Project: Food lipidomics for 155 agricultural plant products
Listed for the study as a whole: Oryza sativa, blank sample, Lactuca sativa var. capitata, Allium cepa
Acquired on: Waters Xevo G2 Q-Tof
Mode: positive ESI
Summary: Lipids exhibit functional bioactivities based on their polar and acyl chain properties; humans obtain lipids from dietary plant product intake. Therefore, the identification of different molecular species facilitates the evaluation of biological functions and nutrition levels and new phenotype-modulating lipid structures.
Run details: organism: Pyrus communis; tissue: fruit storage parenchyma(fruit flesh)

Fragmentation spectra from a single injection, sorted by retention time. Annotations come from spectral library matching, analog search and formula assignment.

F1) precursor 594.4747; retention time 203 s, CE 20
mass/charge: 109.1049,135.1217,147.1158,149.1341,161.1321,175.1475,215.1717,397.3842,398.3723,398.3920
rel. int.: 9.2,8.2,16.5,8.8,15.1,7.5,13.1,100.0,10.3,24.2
Formula C35H60O6, ion [M+NH4]+. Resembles Daucosterol (C12(C)CCC(OC3OC(CO)C(O)C(O)C3O)CC1=CCC1C2CCC2(C)C(C(C)CCC(CC)C(C)C)CCC12) but not peak for peak; possibly an isomer. Class: Lipids and lipid-like molecules / Steroids and steroid derivatives.
Peaks: m/z 149.1341 C11H17+ | m/z 161.1321 C12H17+ | m/z 175.1475 C13H19+ | m/z 397.3842 C29H49+

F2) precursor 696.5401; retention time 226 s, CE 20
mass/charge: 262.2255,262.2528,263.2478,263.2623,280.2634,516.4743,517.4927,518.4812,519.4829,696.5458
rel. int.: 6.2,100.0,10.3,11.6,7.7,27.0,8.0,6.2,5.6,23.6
Composition C40H74NO8+; not identified further. Likely class: Sphingolipids. (p = 1.00).
Peaks: m/z 262.2528 C18H32N+ | m/z 280.2634 C18H34NO+ | m/z 516.4743 C34H62NO2+ | m/z 517.4927 C35H65O2+ | m/z 518.4812 C30H64NO5+ | m/z 519.4829 C34H63O3+ | m/z 696.5458 C40H74NO8+ (precursor)

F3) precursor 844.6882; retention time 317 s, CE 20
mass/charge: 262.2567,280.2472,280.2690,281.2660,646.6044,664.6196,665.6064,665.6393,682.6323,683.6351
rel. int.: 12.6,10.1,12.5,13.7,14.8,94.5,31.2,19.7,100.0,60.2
Likely formula C48H93NO10 ([M+H]+, ion C48H94NO10+). Likely class: Sphingolipids. (p = 0.94).
Peaks: m/z 664.6196 C42H82NO4+ | m/z 665.6064 C42H81O5+ | m/z 665.6393 C43H85O4+ | m/z 682.6323 C42H84NO5+ | m/z 683.6351 C46H83O3+

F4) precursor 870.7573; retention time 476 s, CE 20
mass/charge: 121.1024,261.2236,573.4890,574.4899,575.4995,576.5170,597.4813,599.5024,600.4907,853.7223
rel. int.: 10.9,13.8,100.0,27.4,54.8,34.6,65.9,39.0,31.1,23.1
Composition C55H100NO6+; not identified further. Likely class: Glycerolipids. (p = 0.98).
Peaks: m/z 121.1024 C9H13+ | m/z 261.2236 C18H29O+ | m/z 573.4890 C37H65O4+ | m/z 575.4995 C37H67O4+ | m/z 576.5170 C33H70NO6+ | m/z 597.4813 C39H65O4+ | m/z 599.5024 C39H67O4+ | m/z 853.7223 C55H97O6+ (NH3 lost)

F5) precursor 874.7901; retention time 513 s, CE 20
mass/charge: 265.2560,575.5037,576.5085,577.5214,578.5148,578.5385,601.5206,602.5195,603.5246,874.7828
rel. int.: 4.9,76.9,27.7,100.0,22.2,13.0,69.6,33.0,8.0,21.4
Composition C55H104NO6+; not identified further. Likely class: Glycerolipids. (p = 0.99).
Peaks: m/z 575.5037 C37H67O4+ | m/z 577.5214 C37H69O4+ | m/z 578.5148 C36H68NO4+ | m/z 601.5206 C39H69O4+ | m/z 602.5195 C38H68NO4+ | m/z 874.7828 C55H104NO6+ (precursor)

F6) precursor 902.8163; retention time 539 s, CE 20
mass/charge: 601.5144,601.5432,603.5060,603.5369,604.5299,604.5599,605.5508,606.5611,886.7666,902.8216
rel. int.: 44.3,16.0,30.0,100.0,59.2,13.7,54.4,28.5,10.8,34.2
Composition C57H108NO6+; not identified further. Likely class: Glycerolipids. (p = 0.99).
Peaks: m/z 601.5144 C39H69O4+ | m/z 601.5432 C36H73O6+ | m/z 603.5369 C39H71O4+ | m/z 604.5299 C38H70NO4+ | m/z 604.5599 C39H74NO3+ | m/z 605.5508 C39H73O4+ | m/z 902.8216 C57H108NO6+ (precursor)
